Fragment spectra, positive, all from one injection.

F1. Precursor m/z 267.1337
96.044:2[C5H6NO+] 105.070:4[C8H9+] 109.065:4[C7H9O+] 110.060:3[C6H8NO+] 124.076:8[C7H10NO+] 125.060:3[C7H9O2+] 126.055:4[C6H8NO2+] 133.101:4[C10H13+] 138.092:3[C8H12NO+] 145.101:2[C11H13+] 147.080:3[C10H11O+] 147.116:2[C11H15+] 150.092:4[C9H12NO+] 151.112:2[C10H15O+] 154.086:4[C8H12NO2+] 161.095:2[C11H13O+] 162.092:3[C10H12NO+] 164.070:2[C9H10NO2+] 176.108:3[C11H14NO+] 178.086:10[C10H12NO2+] 178.122:4[C11H16NO+] 179.105:3 180.102:4[C10H14NO2+] 190.087:2[C11H12NO2+] 194.118:3[C11H16NO2+] 204.102:15[C12H14NO2+] 206.118:4[C12H16NO2+] 221.131:3 222.112:13[C12H16NO3+] 231.114:4 232.097:12[C13H14NO3+] 249.125:26 249.160:20 250.107:42[C13H16NO4+] 267.134:100[precursor]
Call: Ion formula C13H19N2O4+; adduct and structure open. Retention time: 2.9 min.

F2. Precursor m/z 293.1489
90.012:1 93.070:1[C7H9+] 110.060:2[C6H8NO+] 112.076:1[C6H10NO+] 122.060:2[C7H8NO+] 123.080:2[C8H11O+] 123.117:2[C9H15+] 124.076:5[C7H10NO+] 131.085:1[C10H11+] 135.116:1[C10H15+] 136.075:4[C8H10NO+] 137.059:1[C8H9O2+] 162.092:1[C10H12NO+] 170.082:1[C8H12NO3+] 176.107:1[C11H14NO+] 187.086:2[C11H11N2O+] 202.086:1[C12H12NO2+] 202.123:1[C13H16NO+] 206.118:1[C12H16NO2+] 208.096:1[C11H14NO3+] 229.134:2[C14H17N2O+] 230.118:2[C14H16NO2+] 231.149:1[C14H19N2O+] 233.130:2 235.144:2[C13H19N2O2+] 247.111:1 247.144:6[C14H19N2O2+] 248.128:2[C14H18NO3+] 249.163:2 258.113:2[C15H16NO3+] 261.135:2 275.106:4 275.139:20[C15H19N2O3+] 276.088:1 276.124:6[C15H18NO4+] 293.151:100[precursor]
Call: Ion formula C15H21N2O4+; adduct and structure open. Retention time: 2.9 min.
Possible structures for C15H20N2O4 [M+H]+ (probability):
- 7% Bripiodionen, CC(C)C1OC(=C2C(=O)C(CC(N)=O)N=C2O)C=CC1C
- 4% Epiderstatin, CC1CC(C)C(O)=NC1=CC(=O)CC1CC(=O)N=C(O)C1
- 89% not listed

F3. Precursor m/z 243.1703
81.070:13[C6H9+] 98.096:39[C6H12N+] 99.080:11[C6H11O+] 100.076:7[C5H10NO+] 111.044:5[C6H7O2+] 114.091:2 116.107:18[C6H14NO+] 128.070:8[C6H10NO2+] 164.143:3 198.149:73[C11H20NO2+] 208.134:4 226.144:100[C12H20NO3+] 243.171:10[precursor]
Call: Ion formula C12H23N2O3+; adduct and structure open. Retention time: 2.9 min.
Possible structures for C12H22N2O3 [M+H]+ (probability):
- 11% NC(=O)CCCCC(=O)NCCCCCC=O (in silico)
- 89% not listed

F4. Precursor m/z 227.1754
83.086:4 100.112:100[C6H14N+] 209.165:33[C12H21N2O+] 227.175:46[precursor]
Call: Ion formula C12H23N2O2+; adduct and structure open. Retention time: 2.9 min.

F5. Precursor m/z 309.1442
109.065:2[C7H9O+] 110.060:2 111.044:2 119.085:1 122.060:2 124.076:6[C7H10NO+] 124.112:7[C8H14N+] 135.080:2[C9H11O+] 138.091:6[C8H12NO+] 140.070:5[C7H10NO2+] 152.071:5[C8H10NO2+] 154.086:8[C8H12NO2+] 162.091:1 164.071:2 175.111:1 183.115:1 203.106:2 204.103:2 218.118:6[C13H16NO2+] 228.103:1 230.118:2 232.097:2 245.129:3[C14H17N2O2+] 246.112:16[C14H16NO3+] 247.145:5[C14H19N2O2+] 248.128:5[C14H18NO3+] 249.124:1 250.108:1 263.140:12[C14H19N2O3+] 264.120:9 273.122:7 274.107:3[C15H16NO4+] 291.134:53[C15H19N2O4+] 291.169:6 292.119:10 309.144:100[precursor]
Call: Ion formula C15H21N2O5+; adduct and structure open. Retention time: 3.0 min.

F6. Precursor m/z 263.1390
79.055:1[C6H7+] 93.070:1[C7H9+] 109.065:1[C7H9O+] 124.076:1[C7H10NO+] 136.076:1[C8H10NO+] 150.091:1[C9H12NO+] 175.111:1[C12H15O+] 176.107:2[C11H14NO+] 178.904:1 190.123:1[C12H16NO+] 200.107:1[C13H14NO+] 202.123:1[C13H16NO+] 217.134:3[C13H17N2O+] 218.081:1[C12H12NO3+] 218.118:5[C13H16NO2+] 219.149:1[C13H19N2O+] 228.102:1[C14H14NO2+] 235.145:1[C13H19N2O2+] 245.092:2 245.129:16[C14H17N2O2+] 245.165:4 246.113:4[C14H16NO3+] 263.140:100[precursor]
Call: Ion formula C14H19N2O3+; adduct and structure open. Retention time: 3.0 min.

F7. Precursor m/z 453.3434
100.112:32[C6H14N+] 209.165:23[C12H21N2O+] 227.175:100[C12H23N2O2+]
Call: Ion formula C24H45N4O4+; adduct and structure open. Retention time: 3.0 min.

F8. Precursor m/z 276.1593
99.044:1[C5H7O2+] 121.102:1[C9H13+] 124.076:1[C7H10NO+] 197.121:1 212.143:4[C15H18N+] 216.139:1[C14H18NO+] 217.098:1 230.154:1[C15H20NO+] 231.114:1 232.133:1[C14H18NO2+] 240.137:1[C16H18NO+] 258.124:1[C16H18O3+•] 258.150:6[C16H20NO2+] 259.107:2 276.160:100[precursor]
Call: C16H22NO3+; most likely C16H21NO3 as [M+H]+. No structure assigned. Retention time: 3.0 min.
Possible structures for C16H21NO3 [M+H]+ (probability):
- 10% O=C1CC2=C(CCCN3CCC4=CCC(O)CC423)CO1
- 9% Annotine, CC12CC34C5CCCN3CC=CC4(O)C1CC5OC2=O
- 6% Annotinine, CC1CC23C4CCCN2CC2OC2C13C1CC4OC1=O
- 75% not listed

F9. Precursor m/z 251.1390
95.049:1[C6H7O+] 97.065:1[C6H9O+] 110.060:2[C6H8NO+] 119.086:1[C9H11+] 122.060:2[C7H8NO+] 124.075:7[C7H10NO+] 131.085:1[C10H11+] 136.075:4[C8H10NO+] 137.060:2[C8H9O2+] 138.091:4[C8H12NO+] 145.101:2[C11H13+] 150.092:2[C9H12NO+] 154.086:1[C8H12NO2+] 163.112:2[C11H15O+] 164.107:4[C10H14NO+] 173.096:2[C12H13O+] 174.091:3[C11H12NO+] 178.086:3[C10H12NO2+] 178.122:1[C11H16NO+] 179.081:1[C9H11N2O2+] 188.108:4[C12H14NO+] 189.138:4[C12H17N2+] 190.086:2[C11H12NO2+] 190.123:4[C12H16NO+] 191.106:1[C12H15O2+] 192.101:2[C11H14NO2+] 205.134:5[C12H17N2O+] 206.117:13[C12H16NO2+] 207.113:1[C11H15N2O2+] 209.129:2[C11H17N2O2+] 215.119:2[C13H15N2O+] 216.103:3[C13H14NO2+] 223.144:2[C12H19N2O2+] 233.129:23[C13H17N2O2+] 234.113:13[C13H16NO3+] 251.139:100[precursor]
Call: Ion formula C13H19N2O3+; adduct and structure open. Retention time: 3.0 min.

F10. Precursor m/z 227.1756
83.086:4 100.112:100[C6H14N+] 209.165:32[C12H21N2O+] 227.175:45[precursor]
Call: Ion formula C12H23N2O2+; adduct and structure open. Retention time: 3.0 min.

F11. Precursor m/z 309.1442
109.065:3[C7H9O+] 123.081:2 124.076:7[C7H10NO+] 126.055:2 136.076:2 138.091:7[C8H12NO+] 140.071:2[C7H10NO2+] 152.071:2[C8H10NO2+] 152.144:2[C10H18N+] 154.086:5[C8H12NO2+] 161.096:2 171.117:2[C13H15+] 175.075:2[C11H11O2+] 178.085:2 185.096:2 185.133:2 202.086:2[C12H12NO2+] 218.118:2[C13H16NO2+] 219.114:2[C12H15N2O2+] 220.133:2[C13H18NO2+] 228.102:2 245.129:2[C14H17N2O2+] 246.111:11 247.143:5[C14H19N2O2+] 248.128:3[C14H18NO3+] 249.123:3[C13H17N2O3+] 263.138:8 264.123:6[C14H18NO4+] 273.122:7 274.107:6[C15H16NO4+] 291.098:2 291.133:48[C15H19N2O4+] 291.169:7 292.116:13 292.191:2 309.143:100[precursor]
Call: Ion formula C15H21N2O5+; adduct and structure open. Retention time: 3.1 min.

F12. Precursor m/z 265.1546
100.076:2[C5H10NO+] 109.065:1 119.086:1 121.101:1[C9H13+] 124.076:1 128.070:4[C6H10NO2+] 138.102:2 150.092:1 159.117:1 161.096:1 162.091:1 164.107:2[C10H14NO+] 174.091:1 174.128:1 177.090:1 178.123:1[C11H16NO+] 179.118:1 187.111:1 188.107:1[C12H14NO+] 190.086:1 192.101:2[C11H14NO2+] 202.123:4[C13H16NO+] 203.154:2[C13H19N2+] 204.103:1[C12H14NO2+] 204.139:1 206.118:6[C12H16NO2+] 219.150:1[C13H19N2O+] 220.097:2[C12H14NO3+] 220.133:3[C13H18NO2+] 229.132:2 230.117:4[C14H16NO2+] 247.107:3 247.144:24[C14H19N2O2+] 248.092:2 248.128:7[C14H18NO3+] 265.155:100[precursor]
Call: Ion formula C14H21N2O3+; adduct and structure open. Retention time: 3.1 min.

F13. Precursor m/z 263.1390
83.049:1[C5H7O+] 105.069:1[C8H9+] 110.060:1[C6H8NO+] 122.060:1[C7H8NO+] 124.075:1[C7H10NO+] 134.060:1[C8H8NO+] 136.076:1[C8H10NO+] 145.102:1[C11H13+] 148.075:1[C9H10NO+] 150.091:1[C9H12NO+] 157.102:1[C12H13+] 160.075:1[C10H10NO+] 161.096:1[C11H13O+] 162.091:1[C10H12NO+] 164.070:1[C9H10NO2+] 175.112:1[C12H15O+] 176.107:2[C11H14NO+] 199.111:1 200.106:2[C13H14NO+] 202.122:2[C13H16NO+] 204.102:1[C12H14NO2+] 217.133:2[C13H17N2O+] 218.083:1 218.118:4[C13H16NO2+] 219.149:3[C13H19N2O+] 221.129:1[C12H17N2O2+] 228.102:1[C14H14NO2+] 231.113:1[C13H15N2O2+] 235.144:1[C13H19N2O2+] 245.092:1 245.129:13[C14H17N2O2+] 245.153:1 245.166:2 246.112:4[C14H16NO3+] 263.139:100[precursor]
Call: Ion formula C14H19N2O3+; adduct and structure open. Retention time: 3.1 min.

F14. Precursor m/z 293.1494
96.044:1 100.112:1 101.110:1 107.086:1 110.060:2[C6H8NO+] 119.086:1[C9H11+] 121.065:1[C8H9O+] 124.076:5[C7H10NO+] 125.059:1 136.076:3[C8H10NO+] 147.080:1 149.061:1 152.071:1 159.080:1[C11H11O+] 159.117:1[C12H15+] 176.107:2[C11H14NO+] 178.086:2[C10H12NO2+] 187.112:3[C13H15O+] 202.122:2[C13H16NO+] 204.139:1 208.096:1[C11H14NO3+] 212.108:1 230.117:5[C14H16NO2+] 232.098:1 232.135:1 233.129:4[C13H17N2O2+] 234.112:2[C13H16NO3+] 247.144:4[C14H19N2O2+] 248.128:6[C14H18NO3+] 257.129:5[C15H17N2O2+] 258.113:4[C15H16NO3+] 275.105:2 275.139:28[C15H19N2O3+] 275.171:1 276.122:6[C15H18NO4+] 293.149:100[precursor]
Call: Ion formula C15H21N2O4+; adduct and structure open. Retention time: 3.1 min.
Possible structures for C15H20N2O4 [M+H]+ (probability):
- 8% Bripiodionen, CC(C)C1OC(=C2C(=O)C(CC(N)=O)N=C2O)C=CC1C
- 4% Epiderstatin, CC1CC(C)C(O)=NC1=CC(=O)CC1CC(=O)N=C(O)C1
- 88% not listed

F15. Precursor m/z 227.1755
83.086:4[C6H11+] 100.112:100[C6H14N+] 209.165:30[C12H21N2O+] 227.175:47[precursor]
Call: Ion formula C12H23N2O2+; adduct and structure open. Retention time: 3.1 min.

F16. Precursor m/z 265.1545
121.101:2[C9H13+] 123.081:1[C8H11O+] 124.076:3[C7H10NO+] 131.086:2[C10H11+] 133.101:1[C10H13+] 134.061:1[C8H8NO+] 136.076:2[C8H10NO+] 138.055:4[C7H8NO2+] 138.091:3[C8H12NO+] 150.091:2[C9H12NO+] 159.117:2[C12H15+] 161.096:3[C11H13O+] 162.091:11[C10H12NO+] 164.107:5[C10H14NO+] 176.107:5[C11H14NO+] 177.139:5[C11H17N2+] 178.086:2[C10H12NO2+] 178.122:2[C11H16NO+] 188.107:1[C12H14NO+] 192.102:2[C11H14NO2+] 202.086:1[C12H12NO2+] 202.122:7[C13H16NO+] 204.102:1[C12H14NO2+] 204.138:8[C13H18NO+] 206.118:1[C12H16NO2+] 219.149:4[C13H19N2O+] 220.097:5[C12H14NO3+] 220.133:4[C13H18NO2+] 221.129:4[C12H17N2O2+] 230.118:3[C14H16NO2+] 237.160:1[C13H21N2O2+] 247.108:5 247.144:25[C14H19N2O2+] 248.090:6 248.129:6[C14H18NO3+] 265.155:100[precursor]
Call: Ion formula C14H21N2O3+; adduct and structure open. Retention time: 3.2 min.

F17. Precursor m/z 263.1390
105.070:1[C8H9+] 109.065:1[C7H9O+] 110.060:1[C6H8NO+] 122.060:1[C7H8NO+] 123.911:1 124.076:1[C7H10NO+] 133.100:1[C10H13+] 136.075:1[C8H10NO+] 142.077:1 143.087:1 150.090:1 159.080:1[C11H11O+] 159.117:1[C12H15+] 162.091:1[C10H12NO+] 173.096:1[C12H13O+] 174.091:1[C11H12NO+] 175.112:1[C12H15O+] 176.107:2[C11H14NO+] 183.119:1 190.122:3[C12H16NO+] 192.102:1[C11H14NO2+] 200.107:2[C13H14NO+] 202.085:2 202.124:1 203.119:1 204.102:2[C12H14NO2+] 218.118:7[C13H16NO2+] 219.149:3[C13H19N2O+] 221.129:2[C12H17N2O2+] 228.102:2[C14H14NO2+] 231.112:2[C13H15N2O2+] 235.145:4 245.129:18[C14H17N2O2+] 245.166:4 246.112:12[C14H16NO3+] 263.139:100[precursor]
Call: Ion formula C14H19N2O3+; adduct and structure open. Retention time: 3.2 min.

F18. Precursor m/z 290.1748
95.965:1 131.053:1 134.096:1[C9H12N+] 202.122:1[C13H16NO+] 226.159:1[C16H20N+] 231.113:1 231.161:1 244.133:1[C15H18NO2+] 244.170:1[C16H22NO+] 245.129:3 246.148:1[C15H20NO2+] 247.145:1 247.179:1 254.153:1[C17H20NO+] 272.133:2 272.165:8[C17H22NO2+] 273.124:3 273.159:1 290.175:100[precursor]
Call: Ion formula C17H24NO3+; adduct and structure open. Retention time: 3.2 min.

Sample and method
Source given for the study: environmental samples
Mass spectrometer: Q Exactive
Run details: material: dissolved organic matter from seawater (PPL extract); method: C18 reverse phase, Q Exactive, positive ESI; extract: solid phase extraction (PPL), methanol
Title: Lab ETNP 2017 and 2018
Accession: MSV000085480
